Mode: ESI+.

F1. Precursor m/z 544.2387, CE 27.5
365.1587|0.99 [C19H25O7+] 347.1480|0.50 [C19H23O6+] 319.1533|0.34 [C18H23O5+] 301.1428|0.54 [C18H21O4+] 291.1219|0.73 [C16H19O5+]
273.1479|0.78 [C17H21O3+] 273.1119|0.51 [C16H17O4+] 255.1372|0.26 [C17H19O2+] 245.1167|1.00 [C15H17O3+] 229.1221|0.15 [C15H17O2+]
227.1413|0.22 227.1063|0.55 [C15H15O2+] 217.1219|0.09 [C14H17O2+] 209.0956|0.09 [C15H13O+] 201.0907|0.24 [C13H13O2+]
199.1115|0.26 [C14H15O+] 199.0749|0.26 [C13H11O2+] 185.1321|0.24 [C14H17+] 183.1166|0.11 [C14H15+] 181.1006|0.16 [C14H13+]
171.1162|0.10 [C13H15+] 171.0800|0.12 [C12H11O+] 157.1008|0.16 [C12H13+] 157.0647|0.11 [C11H9O+] 155.0852|0.11 [C12H11+]
143.0853|0.19 [C11H11+] 129.0697|0.12 [C10H9+] 85.0283|0.11 [C4H5O2+]
What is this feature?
Likely formula C25H34O12 ([M+NH4]+, ion C25H38NO12+). Confidence 0.96.
Chance of each structure for C25H34O12 [M+NH4]+: 0.10 C=C1CC23CC1(OC1OC(CO)C(O)C(O)C1O)CCC2C12CC(O)C(O)C(C)(C(=O)O1)C2C3C(=O)O; 0.04 Phaseolus epsilon, C=C1CC23CC1(O)CCC2C12CC(OC4OC(CO)C(O)C(O)C4O)C(O)C(C)(C(=O)O1)C2C3C(=O)O; 0.86 none of these

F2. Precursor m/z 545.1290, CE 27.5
256.0678|0.03 255.0647|1.00 [C15H11O4+] 237.0544|0.02 227.0700|0.06 [C14H11O3+] 199.0752|0.11 [C13H11O2+]
181.0645|0.02 171.0798|0.01 161.0963|0.02 157.0648|0.01 153.0698|0.01
145.0284|0.01 137.0231|0.06 [C7H5O3+] 91.0539|0.01 86.0964|0.01 84.0808|0.01
70.0651|0.02
What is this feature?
Composition C26H25O13+; not identified further. Class: Isoflavonoids. Confidence 0.99.

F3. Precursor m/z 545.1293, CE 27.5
256.0681|0.05 255.0647|1.00 [C15H11O4+] 237.0541|0.02 227.0698|0.05 [C14H11O3+] 199.0751|0.12 [C13H11O2+]
181.0645|0.03 157.0644|0.01 153.0701|0.01 145.0284|0.02 137.0232|0.07 [C7H5O3+]
127.0388|0.05 [C6H7O3+] 109.0285|0.02 99.0437|0.01 97.0283|0.01 91.0541|0.02
81.0334|0.01
Identity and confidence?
Composition C26H25O13+; not identified further. Class: Isoflavonoids. Confidence 0.99.

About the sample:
Study organism: Glycine max
Acquired on: Q Exactive
Project: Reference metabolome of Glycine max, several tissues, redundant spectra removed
